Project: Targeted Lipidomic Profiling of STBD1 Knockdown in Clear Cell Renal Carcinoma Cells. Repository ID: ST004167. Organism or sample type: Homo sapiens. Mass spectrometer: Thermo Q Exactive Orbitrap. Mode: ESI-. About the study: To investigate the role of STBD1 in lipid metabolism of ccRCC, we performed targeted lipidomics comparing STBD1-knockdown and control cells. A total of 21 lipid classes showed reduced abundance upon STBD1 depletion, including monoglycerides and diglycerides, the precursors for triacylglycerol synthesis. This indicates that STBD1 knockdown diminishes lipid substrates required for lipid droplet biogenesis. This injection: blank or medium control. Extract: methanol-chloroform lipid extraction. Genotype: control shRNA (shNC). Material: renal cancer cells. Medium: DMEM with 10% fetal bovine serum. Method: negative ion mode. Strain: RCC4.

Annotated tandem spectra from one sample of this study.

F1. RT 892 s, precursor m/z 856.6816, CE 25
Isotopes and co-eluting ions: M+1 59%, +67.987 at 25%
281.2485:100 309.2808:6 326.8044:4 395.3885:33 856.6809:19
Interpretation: phosphatidylethanolamine; PE 18:1_26:0; C49H96NO8P; [M-H]-. Chain lengths come from the fragments; sn-positions and double-bond positions are open.
Peaks: 281.2485 = C18H33O2-; 309.2808 = C20H37O2-; 395.3885 = C26H51O2-; 856.6809 = precursor

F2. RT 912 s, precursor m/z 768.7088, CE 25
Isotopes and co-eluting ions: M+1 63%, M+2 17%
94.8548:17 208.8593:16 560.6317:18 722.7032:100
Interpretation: Ion formula C47H94NO6-; adduct and structure open. Class: Sphingolipids. Estimated probability 0.99.
Peaks: 722.7032 = C46H92NO4- (CH2O2 lost)

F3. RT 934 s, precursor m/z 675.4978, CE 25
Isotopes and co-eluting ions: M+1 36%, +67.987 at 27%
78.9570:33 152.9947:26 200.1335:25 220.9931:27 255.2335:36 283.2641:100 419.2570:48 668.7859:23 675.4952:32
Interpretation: Head-group and chain ions give phosphatidic acid: PA 16:0_18:0, C37H73O8P, [M-H]-. The spectrum gives chain length, not branching or attachment site.
Peaks: 255.2335 = C16H31O2-; 283.2641 = C18H35O2-; 419.2570 = C21H40O6P-; 675.4952 = precursor

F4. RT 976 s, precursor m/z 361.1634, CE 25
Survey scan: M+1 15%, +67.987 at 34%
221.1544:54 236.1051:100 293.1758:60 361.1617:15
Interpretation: C18H26NaO6-; most likely C17H26O4 as [M-H+HCOONa]-. No structure assigned. This ion alone may not settle the call. Estimated probability 0.92.
Peaks: 221.1544 = C14H21O2- (C4H5NaO4 lost); 236.1051 = C13H16O4-•; 293.1758 = C17H25O4- (CHNaO2 lost); 361.1617 = precursor

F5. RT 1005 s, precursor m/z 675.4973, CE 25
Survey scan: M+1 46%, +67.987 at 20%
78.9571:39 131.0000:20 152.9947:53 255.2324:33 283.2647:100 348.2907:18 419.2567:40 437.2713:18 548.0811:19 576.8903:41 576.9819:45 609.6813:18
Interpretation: PA 16:0_18:0, C37H73O8P, [M-H]-; phosphatidic acid by its class-specific fragments.
Peaks: 255.2324 = C16H31O2-; 283.2647 = C18H35O2-; 419.2567 = C21H40O6P-

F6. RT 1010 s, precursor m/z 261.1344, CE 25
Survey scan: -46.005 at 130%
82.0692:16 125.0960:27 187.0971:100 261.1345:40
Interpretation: Ion formula C12H21O6-; adduct and structure open. Estimated probability 0.96.
Peaks: 187.0971 = C9H15O4- (C3H6O2 lost); 261.1345 = precursor

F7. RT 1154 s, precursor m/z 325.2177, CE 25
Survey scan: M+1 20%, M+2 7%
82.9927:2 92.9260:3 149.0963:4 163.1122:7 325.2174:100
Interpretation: C22H29O2-; most likely C22H30O2 as [M-H]-. No structure assigned. Estimated probability 0.94.
Peaks: 149.0963 = C10H13O- (C12H16O lost); 163.1122 = C11H15O- (C11H14O lost); 325.2174 = precursor
Chance of each structure for C22H30O2 [M-H]-: CC(C)(C)c1ccc(O)c(CCc2cc(C(C)(C)C)ccc2O)c1: 0.05; CC(C)(C)c1cccc(CCc2cccc(C(C)(C)C)c2O)c1O: 0.04; Cc1cc(Cc2cc(C)cc(C(C)(C)C)c2O)c(O)c(C(C)C)c1: 0.03; something else: 0.88

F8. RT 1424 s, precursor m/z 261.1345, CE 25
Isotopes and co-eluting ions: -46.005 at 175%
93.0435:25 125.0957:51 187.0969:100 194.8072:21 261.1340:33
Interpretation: Ion formula C12H21O6-; adduct and structure open. Estimated probability 0.95.
Peaks: 187.0969 = C9H15O4- (C3H6O2 lost); 261.1340 = precursor
